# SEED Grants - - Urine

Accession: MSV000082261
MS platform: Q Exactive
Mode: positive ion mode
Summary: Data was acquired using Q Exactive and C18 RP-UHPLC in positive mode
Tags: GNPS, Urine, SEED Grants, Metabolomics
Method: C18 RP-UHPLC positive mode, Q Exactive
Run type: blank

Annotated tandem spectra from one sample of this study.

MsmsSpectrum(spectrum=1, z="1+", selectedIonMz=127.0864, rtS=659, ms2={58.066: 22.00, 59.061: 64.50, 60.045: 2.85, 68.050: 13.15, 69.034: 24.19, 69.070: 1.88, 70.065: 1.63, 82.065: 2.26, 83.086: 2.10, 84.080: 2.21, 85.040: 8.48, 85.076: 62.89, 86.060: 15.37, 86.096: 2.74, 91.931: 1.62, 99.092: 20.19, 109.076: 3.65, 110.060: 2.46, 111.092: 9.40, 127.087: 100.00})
Composition C6H11N2O+; not identified further.
Peak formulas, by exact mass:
  58.066 C3H8N+ (C3H3NO lost)
  59.061 C2H7N2+ (C4H4O lost)
  60.045 C2H6NO+ (C4H5N lost)
  68.050 C4H6N+ (C2H5NO lost)
  69.034 C4H5O+ (C2H6N2 lost)
  85.040 C3H5N2O+ (C3H6 lost)
  85.076 C4H9N2+ (C2H2O lost)
  86.060 C4H8NO+ (C2H3N lost)
  99.092 C5H11N2+ (CO lost)
  109.076 C6H9N2+ (H2O lost)
  127.087 C6H11N2O+ (precursor)

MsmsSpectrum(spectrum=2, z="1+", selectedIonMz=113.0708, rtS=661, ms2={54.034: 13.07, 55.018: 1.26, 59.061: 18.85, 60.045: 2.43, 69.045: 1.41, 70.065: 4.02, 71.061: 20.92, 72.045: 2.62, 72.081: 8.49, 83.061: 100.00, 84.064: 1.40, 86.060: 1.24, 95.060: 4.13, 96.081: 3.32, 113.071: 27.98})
Composition C5H9N2O+; not identified further.
Peak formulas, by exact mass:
  54.034 C3H4N+ (C2H5NO lost)
  59.061 C2H7N2+ (C3H2O lost)
  70.065 C4H8N+ (HNCO lost)
  71.061 C3H7N2+ (C2H2O lost)
  83.061 C4H7N2+ (CH2O lost)
  95.060 C5H7N2+ (H2O lost)
  113.071 C5H9N2O+ (precursor)

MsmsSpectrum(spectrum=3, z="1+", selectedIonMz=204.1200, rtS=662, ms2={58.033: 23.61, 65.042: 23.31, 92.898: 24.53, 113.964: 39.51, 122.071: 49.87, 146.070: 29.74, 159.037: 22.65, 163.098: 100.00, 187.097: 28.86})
Not annotated.

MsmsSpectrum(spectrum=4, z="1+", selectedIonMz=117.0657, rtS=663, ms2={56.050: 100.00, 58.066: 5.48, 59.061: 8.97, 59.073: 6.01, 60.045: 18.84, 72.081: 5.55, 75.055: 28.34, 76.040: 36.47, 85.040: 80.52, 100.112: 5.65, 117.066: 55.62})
Composition C4H9N2O2+; not identified further.
Peak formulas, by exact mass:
  56.050 C3H6N+ (CH3NO2 lost)
  58.066 C3H8N+ (CHNO2 lost)
  59.061 C2H7N2+ (C2H2O2 lost)
  60.045 C2H6NO+ (C2H3NO lost)
  75.055 C2H7N2O+ (C2H2O lost)
  76.040 C2H6NO2+ (C2H3N lost)
  85.040 C3H5N2O+ (CH4O lost)
  117.066 C4H9N2O2+ (precursor)

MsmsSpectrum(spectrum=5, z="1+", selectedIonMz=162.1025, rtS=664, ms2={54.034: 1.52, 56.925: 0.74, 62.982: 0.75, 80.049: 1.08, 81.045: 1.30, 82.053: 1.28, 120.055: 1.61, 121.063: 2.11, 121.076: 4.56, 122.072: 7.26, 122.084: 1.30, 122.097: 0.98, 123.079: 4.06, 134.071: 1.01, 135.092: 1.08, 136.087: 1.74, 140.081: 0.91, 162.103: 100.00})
Composition C9H12N3+; not identified further.
Peak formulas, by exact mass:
  54.034 C3H4N+ (C6H8N2 lost)
  80.049 C5H6N+ (C4H6N2 lost)
  81.045 C4H5N2+ (C5H7N lost)
  120.055 C6H6N3+ (C3H6 lost)
  121.063 C6H7N3+•
  121.076 C7H9N2+ (C2H3N lost)
  122.072 C6H8N3+ (C3H4 lost)
  122.084 C7H10N2+•
  122.097 C8H12N+ (CN2 lost)
  123.079 C6H9N3+•
  134.071 C7H8N3+ (C2H4 lost)
  135.092 C8H11N2+ (HCN lost)
  136.087 C7H10N3+ (C2H2 lost)
  162.103 C9H12N3+ (precursor)

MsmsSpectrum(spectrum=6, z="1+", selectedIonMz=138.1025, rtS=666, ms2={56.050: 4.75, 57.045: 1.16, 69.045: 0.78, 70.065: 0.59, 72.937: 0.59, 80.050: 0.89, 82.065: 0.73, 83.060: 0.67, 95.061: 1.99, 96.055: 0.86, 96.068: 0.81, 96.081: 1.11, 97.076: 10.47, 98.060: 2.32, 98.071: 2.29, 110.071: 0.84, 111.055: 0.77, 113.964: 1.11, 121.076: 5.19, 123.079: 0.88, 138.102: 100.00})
Composition C7H12N3+; not identified further.
Peak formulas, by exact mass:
  56.050 C3H6N+ (C4H6N2 lost)
  57.045 C2H5N2+ (C5H7N lost)
  69.045 C3H5N2+ (C4H7N lost)
  70.065 C4H8N+ (C3H4N2 lost)
  80.050 C5H6N+ (C2H6N2 lost)
  82.065 C5H8N+ (C2H4N2 lost)
  83.060 C4H7N2+ (C3H5N lost)
  95.061 C5H7N2+ (C2H5N lost)
  96.055 C4H6N3+ (C3H6 lost)
  96.081 C6H10N+ (CH2N2 lost)
  97.076 C5H9N2+ (C2H3N lost)
  98.071 C4H8N3+ (C3H4 lost)
  110.071 C5H8N3+ (C2H4 lost)
  121.076 C7H9N2+ (NH3 lost)
  138.102 C7H12N3+ (precursor)

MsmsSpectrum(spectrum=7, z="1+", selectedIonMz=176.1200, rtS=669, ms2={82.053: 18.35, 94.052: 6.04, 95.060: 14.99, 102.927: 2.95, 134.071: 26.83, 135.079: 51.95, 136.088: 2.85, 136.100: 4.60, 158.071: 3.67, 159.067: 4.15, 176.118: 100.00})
Ion C10H14N3+, likely [M+H]+ of C10H13N3; structure open.
Peak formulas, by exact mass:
  94.052 C5H6N2+•
  95.060 C5H7N2+ (C5H7N lost)
  134.071 C7H8N3+ (C3H6 lost)
  135.079 C7H9N3+•
  136.088 C7H10N3+ (C3H4 lost)
  176.118 C10H14N3+ (precursor)

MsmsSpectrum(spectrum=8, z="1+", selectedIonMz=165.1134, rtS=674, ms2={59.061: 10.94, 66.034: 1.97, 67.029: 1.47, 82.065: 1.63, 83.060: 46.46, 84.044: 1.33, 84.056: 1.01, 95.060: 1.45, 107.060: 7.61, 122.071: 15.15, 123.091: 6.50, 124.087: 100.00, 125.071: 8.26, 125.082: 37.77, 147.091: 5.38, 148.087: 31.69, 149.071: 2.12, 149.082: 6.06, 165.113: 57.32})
Composition C8H13N4+; not identified further.
Peak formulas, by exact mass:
  59.061 C2H7N2+ (C6H6N2 lost)
  83.060 C4H7N2+ (C4H6N2 lost)
  107.060 C6H7N2+ (C2H6N2 lost)
  122.071 C6H8N3+ (C2H5N lost)
  123.091 C7H11N2+ (CH2N2 lost)
  124.087 C6H10N3+ (C2H3N lost)
  125.082 C5H9N4+ (C3H4 lost)
  148.087 C8H10N3+ (NH3 lost)
  149.082 C7H9N4+ (CH4 lost)
  165.113 C8H13N4+ (precursor)

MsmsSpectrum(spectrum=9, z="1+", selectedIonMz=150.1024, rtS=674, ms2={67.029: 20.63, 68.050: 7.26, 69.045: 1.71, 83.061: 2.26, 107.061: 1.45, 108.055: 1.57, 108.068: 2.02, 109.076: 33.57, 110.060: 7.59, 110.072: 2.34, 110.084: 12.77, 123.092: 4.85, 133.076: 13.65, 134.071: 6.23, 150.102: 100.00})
Composition C8H12N3+; not identified further.
Peak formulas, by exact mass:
  67.029 C3H3N2+ (C5H9N lost)
  68.050 C4H6N+ (C4H6N2 lost)
  69.045 C3H5N2+ (C5H7N lost)
  83.061 C4H7N2+ (C4H5N lost)
  107.061 C6H7N2+ (C2H5N lost)
  108.055 C5H6N3+ (C3H6 lost)
  109.076 C6H9N2+ (C2H3N lost)
  110.072 C5H8N3+ (C3H4 lost)
  123.092 C7H11N2+ (HCN lost)
  133.076 C8H9N2+ (NH3 lost)
  134.071 C7H8N3+ (CH4 lost)
  150.102 C8H12N3+ (precursor)

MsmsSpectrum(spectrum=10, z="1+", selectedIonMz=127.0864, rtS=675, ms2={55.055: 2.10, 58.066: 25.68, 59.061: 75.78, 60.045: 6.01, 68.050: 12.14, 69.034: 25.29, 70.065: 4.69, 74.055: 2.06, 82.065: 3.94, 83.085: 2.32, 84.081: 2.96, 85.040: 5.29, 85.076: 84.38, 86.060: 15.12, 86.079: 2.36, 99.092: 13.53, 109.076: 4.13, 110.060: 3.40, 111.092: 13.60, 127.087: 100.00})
Composition C6H11N2O+; not identified further.
Peak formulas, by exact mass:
  58.066 C3H8N+ (C3H3NO lost)
  59.061 C2H7N2+ (C4H4O lost)
  60.045 C2H6NO+ (C4H5N lost)
  68.050 C4H6N+ (C2H5NO lost)
  69.034 C4H5O+ (C2H6N2 lost)
  70.065 C4H8N+ (C2H3NO lost)
  82.065 C5H8N+ (CH3NO lost)
  85.040 C3H5N2O+ (C3H6 lost)
  85.076 C4H9N2+ (C2H2O lost)
  86.060 C4H8NO+ (C2H3N lost)
  99.092 C5H11N2+ (CO lost)
  109.076 C6H9N2+ (H2O lost)
  110.060 C6H8NO+ (NH3 lost)
  127.087 C6H11N2O+ (precursor)

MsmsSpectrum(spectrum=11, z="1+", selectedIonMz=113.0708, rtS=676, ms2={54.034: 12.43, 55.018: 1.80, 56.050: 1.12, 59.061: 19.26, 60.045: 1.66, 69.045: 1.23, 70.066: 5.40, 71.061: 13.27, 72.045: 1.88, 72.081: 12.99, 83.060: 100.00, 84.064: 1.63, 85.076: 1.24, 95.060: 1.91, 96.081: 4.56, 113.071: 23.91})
Composition C5H9N2O+; not identified further.
Peak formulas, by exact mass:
  54.034 C3H4N+ (C2H5NO lost)
  59.061 C2H7N2+ (C3H2O lost)
  70.066 C4H8N+ (HNCO lost)
  71.061 C3H7N2+ (C2H2O lost)
  83.060 C4H7N2+ (CH2O lost)
  113.071 C5H9N2O+ (precursor)

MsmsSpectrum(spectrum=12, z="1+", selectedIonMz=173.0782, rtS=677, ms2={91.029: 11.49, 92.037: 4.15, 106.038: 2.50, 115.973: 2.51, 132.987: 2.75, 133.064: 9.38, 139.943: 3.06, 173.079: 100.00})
No annotation.

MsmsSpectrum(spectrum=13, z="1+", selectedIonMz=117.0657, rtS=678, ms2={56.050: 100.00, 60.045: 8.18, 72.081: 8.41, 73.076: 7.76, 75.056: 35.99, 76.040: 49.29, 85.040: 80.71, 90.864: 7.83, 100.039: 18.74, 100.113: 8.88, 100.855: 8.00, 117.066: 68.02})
Composition C4H9N2O2+; not identified further.
Peak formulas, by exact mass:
  56.050 C3H6N+ (CH3NO2 lost)
  60.045 C2H6NO+ (C2H3NO lost)
  73.076 C3H9N2+ (CO2 lost)
  75.056 C2H7N2O+ (C2H2O lost)
  76.040 C2H6NO2+ (C2H3N lost)
  85.040 C3H5N2O+ (CH4O lost)
  100.039 C4H6NO2+ (NH3 lost)
  117.066 C4H9N2O2+ (precursor)

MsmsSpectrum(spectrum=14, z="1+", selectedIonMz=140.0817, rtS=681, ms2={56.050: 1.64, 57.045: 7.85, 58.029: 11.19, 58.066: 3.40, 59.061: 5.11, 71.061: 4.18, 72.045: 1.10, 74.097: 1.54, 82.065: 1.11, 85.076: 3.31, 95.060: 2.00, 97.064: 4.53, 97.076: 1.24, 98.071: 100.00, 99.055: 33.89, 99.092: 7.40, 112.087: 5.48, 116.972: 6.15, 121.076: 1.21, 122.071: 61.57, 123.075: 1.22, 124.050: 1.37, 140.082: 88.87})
Composition C6H10N3O+; not identified further.
Peak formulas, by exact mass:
  57.045 C2H5N2+ (C4H5NO lost)
  58.029 C2H4NO+ (C4H6N2 lost)
  59.061 C2H7N2+ (C4H3NO lost)
  71.061 C3H7N2+ (C3H3NO lost)
  98.071 C4H8N3+ (C2H2O lost)
  99.055 C4H7N2O+ (C2H3N lost)
  112.087 C5H10N3+ (CO lost)
  122.071 C6H8N3+ (H2O lost)
  140.082 C6H10N3O+ (precursor)

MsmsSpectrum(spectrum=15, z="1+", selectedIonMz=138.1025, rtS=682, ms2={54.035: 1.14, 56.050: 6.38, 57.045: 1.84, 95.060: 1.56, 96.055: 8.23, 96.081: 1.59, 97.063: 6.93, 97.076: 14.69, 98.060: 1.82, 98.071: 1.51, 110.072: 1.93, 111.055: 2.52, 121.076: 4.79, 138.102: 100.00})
Composition C7H12N3+; not identified further.
Peak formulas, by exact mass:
  54.035 C3H4N+ (C4H8N2 lost)
  56.050 C3H6N+ (C4H6N2 lost)
  57.045 C2H5N2+ (C5H7N lost)
  95.060 C5H7N2+ (C2H5N lost)
  96.055 C4H6N3+ (C3H6 lost)
  96.081 C6H10N+ (CH2N2 lost)
  97.076 C5H9N2+ (C2H3N lost)
  98.071 C4H8N3+ (C3H4 lost)
  110.072 C5H8N3+ (C2H4 lost)
  121.076 C7H9N2+ (NH3 lost)
  138.102 C7H12N3+ (precursor)

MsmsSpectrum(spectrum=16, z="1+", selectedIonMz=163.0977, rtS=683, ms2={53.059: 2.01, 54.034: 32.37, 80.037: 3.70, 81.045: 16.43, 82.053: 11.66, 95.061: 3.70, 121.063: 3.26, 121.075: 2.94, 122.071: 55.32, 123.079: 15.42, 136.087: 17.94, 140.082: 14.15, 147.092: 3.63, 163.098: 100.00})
Composition C8H11N4+; not identified further.
Peak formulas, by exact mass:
  54.034 C3H4N+ (C5H7N3 lost)
  81.045 C4H5N2+ (C4H6N2 lost)
  95.061 C5H7N2+ (C3H4N2 lost)
  121.075 C7H9N2+ (CH2N2 lost)
  122.071 C6H8N3+ (C2H3N lost)
  123.079 C6H9N3+•
  136.087 C7H10N3+ (HCN lost)
  163.098 C8H11N4+ (precursor)

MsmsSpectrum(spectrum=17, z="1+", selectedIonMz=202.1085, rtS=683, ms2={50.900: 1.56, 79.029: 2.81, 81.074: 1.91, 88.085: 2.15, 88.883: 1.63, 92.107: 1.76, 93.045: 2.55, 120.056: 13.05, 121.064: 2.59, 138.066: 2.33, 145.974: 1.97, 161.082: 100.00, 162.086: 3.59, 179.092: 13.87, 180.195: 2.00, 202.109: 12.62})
Composition C10H12N5+; not identified further.
Peak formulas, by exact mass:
  120.056 C6H6N3+ (C4H6N2 lost)
  161.082 C8H9N4+ (C2H3N lost)
  202.109 C10H12N5+ (precursor)

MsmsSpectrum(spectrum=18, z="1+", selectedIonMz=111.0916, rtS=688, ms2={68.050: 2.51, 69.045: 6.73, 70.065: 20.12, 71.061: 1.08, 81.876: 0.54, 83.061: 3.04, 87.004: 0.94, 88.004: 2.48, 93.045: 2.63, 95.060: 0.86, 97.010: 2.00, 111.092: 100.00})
Composition C6H11N2+; not identified further.
Peak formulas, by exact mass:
  68.050 C4H6N+ (C2H5N lost)
  69.045 C3H5N2+ (C3H6 lost)
  70.065 C4H8N+ (C2H3N lost)
  71.061 C3H7N2+ (C3H4 lost)
  83.061 C4H7N2+ (C2H4 lost)
  95.060 C5H7N2+ (CH4 lost)
  111.092 C6H11N2+ (precursor)

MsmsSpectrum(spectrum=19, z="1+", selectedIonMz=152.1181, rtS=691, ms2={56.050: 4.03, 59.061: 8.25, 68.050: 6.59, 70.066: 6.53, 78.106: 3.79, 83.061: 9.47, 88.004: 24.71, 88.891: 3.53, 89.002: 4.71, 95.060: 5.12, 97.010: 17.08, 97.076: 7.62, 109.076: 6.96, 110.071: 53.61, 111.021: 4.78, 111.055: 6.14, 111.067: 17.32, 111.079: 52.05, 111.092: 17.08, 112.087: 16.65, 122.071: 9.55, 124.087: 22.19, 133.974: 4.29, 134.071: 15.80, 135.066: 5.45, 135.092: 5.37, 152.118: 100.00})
Composition C8H14N3+; not identified further.
Peak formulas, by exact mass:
  56.050 C3H6N+ (C5H8N2 lost)
  59.061 C2H7N2+ (C6H7N lost)
  68.050 C4H6N+ (C4H8N2 lost)
  70.066 C4H8N+ (C4H6N2 lost)
  83.061 C4H7N2+ (C4H7N lost)
  95.060 C5H7N2+ (C3H7N lost)
  97.076 C5H9N2+ (C3H5N lost)
  109.076 C6H9N2+ (C2H5N lost)
  110.071 C5H8N3+ (C3H6 lost)
  111.092 C6H11N2+ (C2H3N lost)
  112.087 C5H10N3+ (C3H4 lost)
  122.071 C6H8N3+ (C2H6 lost)
  124.087 C6H10N3+ (C2H4 lost)
  135.092 C8H11N2+ (NH3 lost)
  152.118 C8H14N3+ (precursor)

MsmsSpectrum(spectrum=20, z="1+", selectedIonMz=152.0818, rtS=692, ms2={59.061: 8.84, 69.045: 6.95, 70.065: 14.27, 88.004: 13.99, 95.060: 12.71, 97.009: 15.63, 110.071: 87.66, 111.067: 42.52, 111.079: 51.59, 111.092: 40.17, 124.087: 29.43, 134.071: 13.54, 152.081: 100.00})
Composition C7H10N3O+; not identified further.
Peak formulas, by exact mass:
  59.061 C2H7N2+ (C5H3NO lost)
  69.045 C3H5N2+ (C4H5NO lost)
  70.065 C4H8N+ (C3H2N2O lost)
  95.060 C5H7N2+ (C2H3NO lost)
  110.071 C5H8N3+ (C2H2O lost)
  124.087 C6H10N3+ (CO lost)
  134.071 C7H8N3+ (H2O lost)
  152.081 C7H10N3O+ (precursor)

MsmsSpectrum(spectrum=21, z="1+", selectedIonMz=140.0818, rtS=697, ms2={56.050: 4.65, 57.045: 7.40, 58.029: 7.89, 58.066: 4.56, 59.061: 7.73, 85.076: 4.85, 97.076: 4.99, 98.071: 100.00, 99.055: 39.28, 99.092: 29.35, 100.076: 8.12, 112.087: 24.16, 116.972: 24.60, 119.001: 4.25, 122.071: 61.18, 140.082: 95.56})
Composition C6H10N3O+; not identified further.
Peak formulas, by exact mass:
  56.050 C3H6N+ (C3H4N2O lost)
  57.045 C2H5N2+ (C4H5NO lost)
  58.029 C2H4NO+ (C4H6N2 lost)
  58.066 C3H8N+ (C3H2N2O lost)
  59.061 C2H7N2+ (C4H3NO lost)
  85.076 C4H9N2+ (C2HNO lost)
  97.076 C5H9N2+ (HNCO lost)
  98.071 C4H8N3+ (C2H2O lost)
  99.055 C4H7N2O+ (C2H3N lost)
  112.087 C5H10N3+ (CO lost)
  122.071 C6H8N3+ (H2O lost)
  140.082 C6H10N3O+ (precursor)

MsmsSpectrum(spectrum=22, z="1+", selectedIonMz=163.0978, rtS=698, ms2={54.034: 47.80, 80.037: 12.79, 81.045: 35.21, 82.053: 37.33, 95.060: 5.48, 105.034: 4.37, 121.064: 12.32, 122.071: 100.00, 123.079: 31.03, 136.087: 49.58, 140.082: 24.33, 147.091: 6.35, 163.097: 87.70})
Composition C8H11N4+; not identified further.
Peak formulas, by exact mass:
  54.034 C3H4N+ (C5H7N3 lost)
  80.037 C4H4N2+•
  81.045 C4H5N2+ (C4H6N2 lost)
  95.060 C5H7N2+ (C3H4N2 lost)
  121.064 C6H7N3+•
  122.071 C6H8N3+ (C2H3N lost)
  123.079 C6H9N3+•
  136.087 C7H10N3+ (HCN lost)
  163.097 C8H11N4+ (precursor)
